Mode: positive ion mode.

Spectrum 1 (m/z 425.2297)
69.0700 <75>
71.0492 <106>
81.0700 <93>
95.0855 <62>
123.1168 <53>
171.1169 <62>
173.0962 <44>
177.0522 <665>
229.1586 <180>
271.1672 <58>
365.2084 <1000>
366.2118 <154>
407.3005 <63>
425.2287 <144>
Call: Ion C24H34NaO5+, likely [M+Na]+ of C24H34O5; structure open. RT 6.6 min.
Peaks: 69.0700 = C5H9+ | 71.0492 = C4H7O+ | 81.0700 = C6H9+ | 95.0855 = C7H11+ | 123.1168 = C9H15+ | 171.1169 = C13H15+ | 173.0962 = C12H13O+ | 177.0522 = C8H10NaO3+ | 229.1586 = C16H21O+ (loss of C8H13NaO4) | 271.1672 = C16H24NaO2+ (loss of C8H10O3) | 365.2084 = C22H30NaO3+ (loss of C2H4O2) | 425.2287 = C24H34NaO5+ precursor

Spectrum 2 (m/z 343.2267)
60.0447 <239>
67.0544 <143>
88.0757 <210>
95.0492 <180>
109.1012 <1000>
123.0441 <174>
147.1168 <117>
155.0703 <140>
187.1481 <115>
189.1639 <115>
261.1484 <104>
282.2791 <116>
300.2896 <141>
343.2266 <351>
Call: Composition C22H31O3+; not identified further. RT 6.6 min.
Peaks: 67.0544 = C5H7+ | 95.0492 = C6H7O+ | 109.1012 = C8H13+ | 123.0441 = C7H7O2+ | 147.1168 = C11H15+ (loss of C11H16O3) | 155.0703 = C8H11O3+ (loss of C14H20) | 187.1481 = C14H19+ (loss of C8H12O3) | 189.1639 = C14H21+ (loss of C8H10O3) | 261.1484 = C16H21O3+ (loss of C6H10) | 343.2266 = C22H31O3+ precursor

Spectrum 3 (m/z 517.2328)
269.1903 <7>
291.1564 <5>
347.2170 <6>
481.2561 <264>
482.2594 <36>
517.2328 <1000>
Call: Ion C27H39ClNaO6+, likely [M+Na]+ of C27H39ClO6; structure open. RT 6.6 min.
Peaks: 481.2561 = C27H38NaO6+ (loss of HCl) | 517.2328 = C27H39ClNaO6+ precursor

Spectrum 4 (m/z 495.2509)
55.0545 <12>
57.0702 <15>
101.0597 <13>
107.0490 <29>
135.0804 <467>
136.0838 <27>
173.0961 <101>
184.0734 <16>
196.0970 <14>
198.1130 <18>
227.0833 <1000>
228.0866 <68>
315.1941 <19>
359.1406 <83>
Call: Ion C27H40ClO6+, likely [M+H]+ of C27H39ClO6; structure open. RT 6.6 min.
Peaks: 135.0804 = C9H11O+ | 173.0961 = C12H13O+ | 227.0833 = C12H16ClO2+
Structure candidates for C27H39ClO6 [M+H]+, most likely first: CCCCOCCOCC(O)COc1ccc(C(C)(C)c2ccc(OCC(O)CCl)cc2)cc1 (in silico) (0.22) | something else (0.78)

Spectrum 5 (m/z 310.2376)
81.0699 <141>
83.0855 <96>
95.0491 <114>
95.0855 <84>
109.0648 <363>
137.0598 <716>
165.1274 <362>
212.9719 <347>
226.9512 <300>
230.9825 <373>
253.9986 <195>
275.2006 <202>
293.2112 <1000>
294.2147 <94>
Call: Ion C18H32NO3+, likely [M+NH4]+ of C18H28O3; structure open. RT 6.6 min.
Peaks: 81.0699 = C6H9+ | 83.0855 = C6H11+ | 95.0491 = C6H7O+ | 95.0855 = C7H11+ | 109.0648 = C7H9O+ | 137.0598 = C8H9O2+ (loss of C10H23NO) | 165.1274 = C11H17O+ (loss of C7H15NO2) | 275.2006 = C18H27O2+ (loss of H2O + NH3) | 293.2112 = C18H29O3+ (loss of NH3)

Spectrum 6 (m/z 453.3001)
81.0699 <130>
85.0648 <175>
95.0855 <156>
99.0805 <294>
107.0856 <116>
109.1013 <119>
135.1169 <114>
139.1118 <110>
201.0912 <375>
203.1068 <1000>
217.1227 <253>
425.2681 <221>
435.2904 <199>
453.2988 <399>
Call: Composition C29H41O4+; not identified further. RT 6.7 min.
Peaks: 81.0699 = C6H9+ | 85.0648 = C5H9O+ | 95.0855 = C7H11+ | 99.0805 = C6H11O+ | 107.0856 = C8H11+ | 109.1013 = C8H13+ | 135.1169 = C10H15+ | 139.1118 = C9H15O+ | 201.0912 = C13H13O2+ | 203.1068 = C13H15O2+ | 217.1227 = C14H17O2+ | 425.2681 = C27H37O4+ (loss of C2H4) | 435.2904 = C29H39O3+ (loss of H2O) | 453.2988 = C29H41O4+ precursor

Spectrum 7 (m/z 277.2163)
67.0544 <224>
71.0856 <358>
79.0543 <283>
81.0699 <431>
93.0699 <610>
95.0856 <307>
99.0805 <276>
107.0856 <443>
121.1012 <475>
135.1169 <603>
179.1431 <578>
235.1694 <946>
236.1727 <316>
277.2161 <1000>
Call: Composition C18H29O2+; not identified further. RT 6.7 min.
Peaks: 67.0544 = C5H7+ | 71.0856 = C5H11+ | 79.0543 = C6H7+ (loss of C12H22O2) | 81.0699 = C6H9+ (loss of C12H20O2) | 93.0699 = C7H9+ (loss of C11H20O2) | 95.0856 = C7H11+ (loss of C11H18O2) | 99.0805 = C6H11O+ (loss of C12H18O) | 107.0856 = C8H11+ (loss of C10H18O2) | 121.1012 = C9H13+ (loss of C9H16O2) | 135.1169 = C10H15+ (loss of C8H14O2) | 179.1431 = C12H19O+ (loss of C6H10O) | 235.1694 = C15H23O2+ (loss of C3H6) | 277.2161 = C18H29O2+ precursor

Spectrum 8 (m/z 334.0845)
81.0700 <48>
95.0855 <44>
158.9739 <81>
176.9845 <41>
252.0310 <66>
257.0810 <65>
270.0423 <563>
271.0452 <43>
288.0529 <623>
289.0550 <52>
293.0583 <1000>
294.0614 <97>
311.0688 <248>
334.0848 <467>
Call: No confident match or formula. RT 6.7 min.

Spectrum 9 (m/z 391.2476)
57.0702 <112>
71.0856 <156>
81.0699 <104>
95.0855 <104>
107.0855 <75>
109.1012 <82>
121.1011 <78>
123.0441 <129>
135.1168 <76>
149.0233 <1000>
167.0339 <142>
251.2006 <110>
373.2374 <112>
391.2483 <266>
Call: Composition C23H35O5+; not identified further. RT 6.7 min.
Peaks: 57.0702 = C4H9+ | 71.0856 = C5H11+ | 81.0699 = C6H9+ | 95.0855 = C7H11+ | 107.0855 = C8H11+ | 109.1012 = C8H13+ | 121.1011 = C9H13+ | 123.0441 = C7H7O2+ | 135.1168 = C10H15+ | 149.0233 = C8H5O3+ | 167.0339 = C8H7O4+ | 251.2006 = C16H27O2+ (loss of C7H8O3) | 373.2374 = C23H33O4+ (loss of H2O) | 391.2483 = C23H35O5+ precursor

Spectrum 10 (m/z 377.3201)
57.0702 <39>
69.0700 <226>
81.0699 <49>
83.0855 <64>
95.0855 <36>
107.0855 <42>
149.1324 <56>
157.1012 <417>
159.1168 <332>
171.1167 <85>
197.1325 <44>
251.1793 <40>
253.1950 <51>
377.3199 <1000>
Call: Composition C28H41+; not identified further. RT 6.8 min.
Peaks: 57.0702 = C4H9+ | 69.0700 = C5H9+ | 81.0699 = C6H9+ | 83.0855 = C6H11+ | 95.0855 = C7H11+ | 107.0855 = C8H11+ | 149.1324 = C11H17+ | 157.1012 = C12H13+ | 159.1168 = C12H15+ | 171.1167 = C13H15+ | 197.1325 = C15H17+ (loss of C13H24) | 251.1793 = C19H23+ (loss of C9H18) | 253.1950 = C19H25+ (loss of C9H16) | 377.3199 = C28H41+ precursor
Structure candidates for C28H44O2 [M+H-2H2O]+, most likely first: CC1=C(C=CC2=CCCC3(C)C2CCC3C(C)C=CC(C)C(C)C)CC(O)CC1O (0.06) | CC(C)C(C)C=CC(C)C1CCC2C3=C(CCC21C)C1(C)CCC(O)CC1(O)C=C3 (in silico) (0.05) | something else (0.89)

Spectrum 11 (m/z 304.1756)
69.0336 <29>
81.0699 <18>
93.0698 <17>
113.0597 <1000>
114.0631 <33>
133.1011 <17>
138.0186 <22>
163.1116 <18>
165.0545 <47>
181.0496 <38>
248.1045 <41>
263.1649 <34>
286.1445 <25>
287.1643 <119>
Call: Ion C14H26NO6+, likely [M+NH4]+ of C14H22O6; structure open. Class: Carboxylic acids and derivatives. RT 6.8 min.
Peaks: 113.0597 = C6H9O2+ (loss of C8H17NO4) | 165.0545 = C9H9O3+ (loss of C5H17NO3)
Structure candidates for C14H22O6 [M+NH4]+, most likely first: C=C(C)C(=O)OCCOCCOCCOC(=O)C(=C)C (0.62) | something else (0.38)

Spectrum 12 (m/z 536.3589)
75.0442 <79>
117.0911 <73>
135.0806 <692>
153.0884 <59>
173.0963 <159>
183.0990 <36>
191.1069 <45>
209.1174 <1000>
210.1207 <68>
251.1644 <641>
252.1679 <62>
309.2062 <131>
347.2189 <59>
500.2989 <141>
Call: Ion C30H50NO7+, likely [M+NH4]+ of C30H46O7; structure open. RT 6.8 min.
Peaks: 75.0442 = C3H7O2+ | 117.0911 = C6H13O2+ | 135.0806 = C9H11O+ | 173.0963 = C12H13O+ | 191.1069 = C12H15O2+ | 209.1174 = C12H17O3+ | 251.1644 = C15H23O3+ | 309.2062 = C18H29O4+

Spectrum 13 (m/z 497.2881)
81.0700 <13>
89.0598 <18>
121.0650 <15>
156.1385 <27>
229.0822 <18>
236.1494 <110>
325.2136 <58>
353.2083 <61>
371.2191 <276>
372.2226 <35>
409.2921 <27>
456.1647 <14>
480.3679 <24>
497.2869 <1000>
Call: Composition C28H42NaO6+; not identified further. Another ion of the same compound would help confirm this. RT 6.8 min.
Peaks: 81.0700 = C6H9+ | 121.0650 = C8H9O+ | 325.2136 = C20H30NaO2+ (loss of C8H12O4) | 353.2083 = C21H30NaO3+ (loss of C7H12O3) | 371.2191 = C21H32NaO4+ (loss of C7H10O2) | 497.2869 = C28H42NaO6+ precursor

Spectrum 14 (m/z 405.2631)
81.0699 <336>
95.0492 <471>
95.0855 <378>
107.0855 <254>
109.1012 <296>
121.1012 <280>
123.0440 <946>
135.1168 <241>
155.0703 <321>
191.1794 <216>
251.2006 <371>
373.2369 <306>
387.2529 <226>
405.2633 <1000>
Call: Ion C24H37O5+, likely [M+H]+ of C24H36O5; structure open. Class: Prenol lipids. RT 6.9 min.
Peaks: 81.0699 = C6H9+ | 95.0492 = C6H7O+ | 95.0855 = C7H11+ | 107.0855 = C8H11+ | 109.1012 = C8H13+ | 121.1012 = C9H13+ | 123.0440 = C7H7O2+ | 135.1168 = C10H15+ | 155.0703 = C8H11O3+ | 191.1794 = C14H23+ | 251.2006 = C16H27O2+ (loss of C8H10O3) | 373.2369 = C23H33O4+ (loss of CH4O) | 387.2529 = C24H35O4+ (loss of H2O) | 405.2633 = C24H37O5+ precursor

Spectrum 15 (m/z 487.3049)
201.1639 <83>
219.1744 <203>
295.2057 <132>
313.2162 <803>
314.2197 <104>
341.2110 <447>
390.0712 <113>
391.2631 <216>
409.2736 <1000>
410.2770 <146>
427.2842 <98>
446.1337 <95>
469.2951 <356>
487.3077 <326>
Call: Composition C29H43O6+; not identified further. RT 6.9 min.
Peaks: 201.1639 = C15H21+ | 219.1744 = C15H23O+ | 295.2057 = C21H27O+ (loss of C8H16O5) | 313.2162 = C21H29O2+ (loss of C8H14O4) | 341.2110 = C22H29O3+ (loss of C7H14O3) | 391.2631 = C27H35O2+ (loss of C2H8O4) | 409.2736 = C27H37O3+ (loss of C2H6O3) | 427.2842 = C27H39O4+ (loss of C2H4O2) | 469.2951 = C29H41O5+ (loss of H2O) | 487.3077 = C29H43O6+ precursor

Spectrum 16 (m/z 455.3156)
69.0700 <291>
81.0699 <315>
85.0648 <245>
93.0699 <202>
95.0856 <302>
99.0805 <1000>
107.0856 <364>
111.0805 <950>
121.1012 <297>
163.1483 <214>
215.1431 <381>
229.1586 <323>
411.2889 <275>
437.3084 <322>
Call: Composition C29H43O4+; not identified further. RT 7.0 min.
Peaks: 69.0700 = C5H9+ | 81.0699 = C6H9+ | 85.0648 = C5H9O+ | 93.0699 = C7H9+ | 95.0856 = C7H11+ | 99.0805 = C6H11O+ | 107.0856 = C8H11+ | 111.0805 = C7H11O+ | 121.1012 = C9H13+ | 163.1483 = C12H19+ | 215.1431 = C15H19O+ | 229.1586 = C16H21O+ | 411.2889 = C27H39O3+ (loss of C2H4O)

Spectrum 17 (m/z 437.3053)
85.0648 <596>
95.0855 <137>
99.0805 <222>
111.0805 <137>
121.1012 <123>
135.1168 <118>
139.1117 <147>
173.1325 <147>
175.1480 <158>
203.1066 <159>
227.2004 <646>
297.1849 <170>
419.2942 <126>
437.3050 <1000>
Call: Composition C29H41O3+; not identified further. RT 7.0 min.
Peaks: 85.0648 = C5H9O+ | 95.0855 = C7H11+ | 99.0805 = C6H11O+ | 111.0805 = C7H11O+ | 121.1012 = C9H13+ | 135.1168 = C10H15+ | 139.1117 = C9H15O+ | 173.1325 = C13H17+ | 175.1480 = C13H19+ | 203.1066 = C13H15O2+ | 227.2004 = C14H27O2+ | 297.1849 = C20H25O2+ (loss of C9H16O) | 419.2942 = C29H39O2+ (loss of H2O) | 437.3050 = C29H41O3+ precursor

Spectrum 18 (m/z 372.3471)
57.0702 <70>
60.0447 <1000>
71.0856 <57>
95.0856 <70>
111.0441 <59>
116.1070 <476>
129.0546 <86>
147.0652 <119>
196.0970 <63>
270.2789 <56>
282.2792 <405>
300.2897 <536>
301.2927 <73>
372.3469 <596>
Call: Ion C22H46NO3+, likely [M+H]+ of C22H45NO3; structure open. RT 7.0 min.
Peaks: 57.0702 = C4H9+ | 60.0447 = C2H6NO+ | 71.0856 = C5H11+ | 95.0856 = C7H11+ | 111.0441 = C6H7O2+ | 116.1070 = C6H14NO+ | 129.0546 = C6H9O3+ | 270.2789 = C17H36NO+ (loss of C5H10O2) | 282.2792 = C18H36NO+ (loss of C4H10O2) | 300.2897 = C18H38NO2+ (loss of C4H8O) | 372.3469 = C22H46NO3+ precursor

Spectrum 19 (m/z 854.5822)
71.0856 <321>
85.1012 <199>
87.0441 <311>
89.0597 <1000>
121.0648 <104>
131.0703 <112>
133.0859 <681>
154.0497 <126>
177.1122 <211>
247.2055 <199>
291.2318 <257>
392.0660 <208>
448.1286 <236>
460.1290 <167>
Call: Composition C43H84NO15+; not identified further. RT 7.0 min.
Peaks: 71.0856 = C5H11+ | 85.1012 = C6H13+ | 87.0441 = C4H7O2+ | 89.0597 = C4H9O2+ | 121.0648 = C8H9O+ | 131.0703 = C6H11O3+ | 133.0859 = C6H13O3+ | 154.0497 = C7H8NO3+ | 177.1122 = C8H17O4+ | 247.2055 = C17H27O+ | 291.2318 = C19H31O2+ | 392.0660 = C10H18NO15+ | 448.1286 = C14H26NO15+ | 460.1290 = C15H26NO15+

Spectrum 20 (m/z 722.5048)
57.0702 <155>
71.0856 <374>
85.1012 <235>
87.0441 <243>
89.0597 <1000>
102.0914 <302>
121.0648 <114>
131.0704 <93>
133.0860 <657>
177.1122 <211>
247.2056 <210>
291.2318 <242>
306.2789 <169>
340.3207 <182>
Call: Composition C37H72NO12+; not identified further. RT 7.0 min.
Peaks: 57.0702 = C4H9+ | 71.0856 = C5H11+ | 85.1012 = C6H13+ | 87.0441 = C4H7O2+ | 89.0597 = C4H9O2+ | 121.0648 = C8H9O+ | 131.0704 = C6H11O3+ | 133.0860 = C6H13O3+ | 177.1122 = C8H17O4+ | 247.2056 = C17H27O+ | 291.2318 = C19H31O2+ | 306.2789 = C20H36NO+ | 340.3207 = C21H42NO2+

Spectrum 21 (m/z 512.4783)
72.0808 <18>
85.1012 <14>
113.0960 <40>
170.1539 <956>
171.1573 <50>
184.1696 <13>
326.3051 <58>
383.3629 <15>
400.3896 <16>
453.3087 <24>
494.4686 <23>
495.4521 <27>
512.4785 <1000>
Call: Tentative composition C30H62N3O3+. RT 7.0 min.
Peaks: 113.0960 = C7H13O+ | 170.1539 = C10H20NO+ | 326.3051 = C20H40NO2+ (loss of C10H22N2O) | 512.4785 = C30H62N3O3+ precursor

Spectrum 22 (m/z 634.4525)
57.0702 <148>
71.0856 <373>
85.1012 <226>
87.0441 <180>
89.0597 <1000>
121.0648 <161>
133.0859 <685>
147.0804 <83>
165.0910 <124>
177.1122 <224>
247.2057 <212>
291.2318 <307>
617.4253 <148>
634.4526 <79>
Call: Level 2: Nonoxynol-9 | C33H60O10 | [M+NH4]+ | O(CCOCCOCCOCCOCCOCCOCCO)CCOCCOc1ccc(CCCCCCCCC)cc1. RT 7.1 min.
Peaks: 57.0702 = C4H9+ (piece *CCCC) | 71.0856 = C5H11+ (piece *CCCCC) | 85.1012 = C6H13+ (piece *CCCCCC) | 87.0441 = C4H7O2+ | 89.0597 = C4H9O2+ (piece *CCOCCO) | 121.0648 = C8H9O+ | 133.0859 = C6H13O3+ (piece *CCOCCOCCO) | 147.0804 = C10H11O+ | 165.0910 = C10H13O2+ | 177.1122 = C8H17O4+ (piece *CCOCCOCCOCCO) | 247.2057 = C17H27O+ (piece *CCOc1ccc(CCCCCCCCC)cc1) | 291.2318 = C19H31O2+ (piece *CCOCCOc1ccc(CCCCCCCCC)cc1) | 617.4253 = C33H61O10+ (loss of NH3) | 634.4526 = C33H64NO10+ precursor

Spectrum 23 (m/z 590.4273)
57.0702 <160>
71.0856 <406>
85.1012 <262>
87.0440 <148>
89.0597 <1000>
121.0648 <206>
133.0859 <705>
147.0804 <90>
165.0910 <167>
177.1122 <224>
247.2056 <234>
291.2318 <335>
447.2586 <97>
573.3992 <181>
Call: Composition C31H60NO9+; not identified further. RT 7.1 min.
Peaks: 57.0702 = C4H9+ | 71.0856 = C5H11+ | 85.1012 = C6H13+ | 87.0440 = C4H7O2+ | 121.0648 = C8H9O+ | 147.0804 = C10H11O+ | 165.0910 = C10H13O2+ | 247.2056 = C17H27O+ | 291.2318 = C19H31O2+ | 447.2586 = C22H39O9+ (loss of C9H21N) | 573.3992 = C31H57O9+ (loss of NH3)

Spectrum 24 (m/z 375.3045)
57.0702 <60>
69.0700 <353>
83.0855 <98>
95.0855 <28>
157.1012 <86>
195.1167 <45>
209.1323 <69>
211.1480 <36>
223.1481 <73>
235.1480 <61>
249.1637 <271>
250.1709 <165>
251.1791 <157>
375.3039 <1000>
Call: Composition C28H39+; not identified further. RT 7.1 min.
Peaks: 57.0702 = C4H9+ | 69.0700 = C5H9+ | 83.0855 = C6H11+ | 95.0855 = C7H11+ | 157.1012 = C12H13+ | 195.1167 = C15H15+ (loss of C13H24) | 209.1323 = C16H17+ (loss of C12H22) | 211.1480 = C16H19+ (loss of C12H20) | 223.1481 = C17H19+ (loss of C11H20) | 235.1480 = C18H19+ (loss of C10H20) | 249.1637 = C19H21+ (loss of C9H18) | 250.1709 = C19H22+• | 251.1791 = C19H23+ (loss of C9H16) | 375.3039 = C28H39+ precursor

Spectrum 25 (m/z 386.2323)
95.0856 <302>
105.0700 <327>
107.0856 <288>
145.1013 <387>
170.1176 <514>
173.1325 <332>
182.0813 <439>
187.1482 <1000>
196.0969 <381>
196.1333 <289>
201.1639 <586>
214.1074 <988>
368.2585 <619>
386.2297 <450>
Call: Ion C23H32NO4+, likely [M+H]+ of C23H31NO4; structure open. RT 7.1 min.
Peaks: 95.0856 = C7H11+ | 105.0700 = C8H9+ | 107.0856 = C8H11+ | 145.1013 = C11H13+ | 170.1176 = C9H16NO2+ | 173.1325 = C13H17+ | 182.0813 = C9H12NO3+ | 187.1482 = C14H19+ (loss of C9H13NO4) | 196.0969 = C10H14NO3+ (loss of C13H18O) | 196.1333 = C11H18NO2+ (loss of C12H14O2) | 201.1639 = C15H21+ (loss of C8H11NO4) | 214.1074 = C10H16NO4+ (loss of C13H16) | 386.2297 = C23H32NO4+ precursor

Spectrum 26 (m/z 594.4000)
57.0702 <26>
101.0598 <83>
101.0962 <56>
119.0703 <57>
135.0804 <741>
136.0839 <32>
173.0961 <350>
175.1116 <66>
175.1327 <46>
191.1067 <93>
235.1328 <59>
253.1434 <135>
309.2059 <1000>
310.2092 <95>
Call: Ion C33H56NO8+, likely [M+NH4]+ of C33H52O8; structure open. RT 7.1 min.
Peaks: 101.0598 = C5H9O2+ | 101.0962 = C6H13O+ | 119.0703 = C5H11O3+ | 135.0804 = C9H11O+ | 173.0961 = C12H13O+ | 175.1116 = C12H15O+ | 175.1327 = C9H19O3+ | 191.1067 = C12H15O2+ | 235.1328 = C14H19O3+ | 253.1434 = C14H21O4+ | 309.2059 = C18H29O4+
Structure candidates for C33H52O8 [M+NH4]+, most likely first: CCCCOCCOCC(O)COc1ccc(C(C)(C)c2ccc(OCC(O)COCCOCCCC)cc2)cc1 (in silico) (0.21) | something else (0.79)

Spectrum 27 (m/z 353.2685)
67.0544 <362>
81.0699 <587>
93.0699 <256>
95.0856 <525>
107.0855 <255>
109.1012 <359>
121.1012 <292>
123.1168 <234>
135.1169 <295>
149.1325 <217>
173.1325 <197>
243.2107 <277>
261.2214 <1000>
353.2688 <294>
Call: [M+H]+ of MG 18:3, C21H36O4. RT 7.1 min.
Peaks: 67.0544 = C5H7+ | 81.0699 = C6H9+ | 93.0699 = C7H9+ | 95.0856 = C7H11+ | 107.0855 = C8H11+ | 109.1012 = C8H13+ | 121.1012 = C9H13+ | 123.1168 = C9H15+ | 135.1169 = C10H15+ | 149.1325 = C11H17+ | 173.1325 = C13H17+ (loss of C8H20O4) | 243.2107 = C18H27+ (loss of C3H10O4) | 261.2214 = C18H29O+ (loss of C3H8O3) | 353.2688 = C21H37O4+ precursor

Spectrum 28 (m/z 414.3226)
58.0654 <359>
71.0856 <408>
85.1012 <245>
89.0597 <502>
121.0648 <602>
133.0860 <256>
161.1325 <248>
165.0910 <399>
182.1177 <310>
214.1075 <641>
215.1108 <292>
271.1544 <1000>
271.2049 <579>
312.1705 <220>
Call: Composition C23H44NO5+; not identified further. RT 7.1 min.
Peaks: 71.0856 = C5H11+ | 85.1012 = C6H13+ | 121.0648 = C8H9O+ | 161.1325 = C12H17+ | 165.0910 = C10H13O2+ | 182.1177 = C10H16NO2+ | 214.1075 = C10H16NO4+ | 271.1544 = C14H23O5+ (loss of C9H21N)

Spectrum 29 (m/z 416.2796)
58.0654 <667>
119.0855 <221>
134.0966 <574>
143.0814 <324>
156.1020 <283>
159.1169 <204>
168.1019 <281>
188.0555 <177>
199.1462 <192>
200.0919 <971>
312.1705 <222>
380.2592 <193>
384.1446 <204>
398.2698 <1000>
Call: Ion C25H38NO4+, likely [M+H]+ of C25H37NO4; structure open. RT 7.1 min.
Peaks: 58.0654 = C3H8N+ | 119.0855 = C9H11+ | 134.0966 = C9H12N+ | 156.1020 = C8H14NO2+ | 159.1169 = C12H15+ | 168.1019 = C9H14NO2+ | 200.0919 = C9H14NO4+ | 380.2592 = C25H34NO2+ (loss of 2 H2O) | 398.2698 = C25H36NO3+ (loss of H2O)
Structure candidates for C25H37NO4 [M+H]+, most likely first: CC1CC(C)C2C(C=CC(C3(C)OC3C)C2C(=O)C2=C(O)C(C(C)C)N(C)C2=O)C1 (0.27) | something else (0.73)

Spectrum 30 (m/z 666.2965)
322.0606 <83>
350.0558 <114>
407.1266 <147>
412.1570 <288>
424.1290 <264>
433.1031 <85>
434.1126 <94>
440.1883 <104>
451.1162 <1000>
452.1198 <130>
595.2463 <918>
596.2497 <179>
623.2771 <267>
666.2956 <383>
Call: Not annotated. RT 7.1 min.

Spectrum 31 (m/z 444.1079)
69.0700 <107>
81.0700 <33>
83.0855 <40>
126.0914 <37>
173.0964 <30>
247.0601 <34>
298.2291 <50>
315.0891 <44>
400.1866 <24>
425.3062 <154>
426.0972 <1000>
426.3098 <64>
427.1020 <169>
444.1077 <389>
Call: Tentative composition C25H18NO7+. RT 7.2 min.
Peaks: 426.0972 = C25H16NO6+ (loss of H2O) | 444.1077 = C25H18NO7+ precursor
Structure candidates for C25H17NO7 [M+H]+, most likely first: COc1ccc2c3c(n(-c4ccc(O)c(C(=O)O)c4)c(=O)c2c1OC)-c1ccccc1C3=O (0.35) | something else (0.65)

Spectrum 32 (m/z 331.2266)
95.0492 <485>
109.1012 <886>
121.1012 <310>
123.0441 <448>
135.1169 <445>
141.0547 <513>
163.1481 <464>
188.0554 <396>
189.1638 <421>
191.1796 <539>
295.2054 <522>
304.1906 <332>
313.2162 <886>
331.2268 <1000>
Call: Composition C21H31O3+; not identified further. RT 7.2 min.
Peaks: 95.0492 = C6H7O+ | 109.1012 = C8H13+ | 121.1012 = C9H13+ | 123.0441 = C7H7O2+ | 135.1169 = C10H15+ (loss of C11H16O3) | 141.0547 = C7H9O3+ (loss of C14H22) | 163.1481 = C12H19+ (loss of C9H12O3) | 189.1638 = C14H21+ (loss of C7H10O3) | 191.1796 = C14H23+ (loss of C7H8O3) | 295.2054 = C21H27O+ (loss of 2 H2O) | 313.2162 = C21H29O2+ (loss of H2O) | 331.2268 = C21H31O3+ precursor

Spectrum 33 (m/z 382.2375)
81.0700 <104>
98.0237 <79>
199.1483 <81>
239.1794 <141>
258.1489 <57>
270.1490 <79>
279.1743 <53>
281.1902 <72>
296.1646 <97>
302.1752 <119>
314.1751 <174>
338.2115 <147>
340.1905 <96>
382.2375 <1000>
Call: Composition C24H32NO3+; not identified further. RT 7.2 min.
Peaks: 81.0700 = C6H9+ | 98.0237 = C4H4NO2+ | 199.1483 = C15H19+ (loss of C9H13NO3) | 239.1794 = C18H23+ (loss of C6H9NO3) | 258.1489 = C16H20NO2+ (loss of C8H12O) | 270.1490 = C17H20NO2+ (loss of C7H12O) | 279.1743 = C20H23O+ (loss of C4H9NO2) | 281.1902 = C20H25O+ (loss of C4H7NO2) | 296.1646 = C19H22NO2+ (loss of C5H10O) | 302.1752 = C18H24NO3+ (loss of C6H8) | 314.1751 = C19H24NO3+ (loss of C5H8) | 338.2115 = C22H28NO2+ (loss of C2H4O) | 340.1905 = C21H26NO3+ (loss of C3H6) | 382.2375 = C24H32NO3+ precursor

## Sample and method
Source: Alternaria
MS platform: Q Exactive
Time: 3 weeks
Material: fungal culture extract
Extract: ethyl acetate
Method: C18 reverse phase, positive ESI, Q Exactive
Dataset: Chemical and Genetic Fungal Diversity
Repository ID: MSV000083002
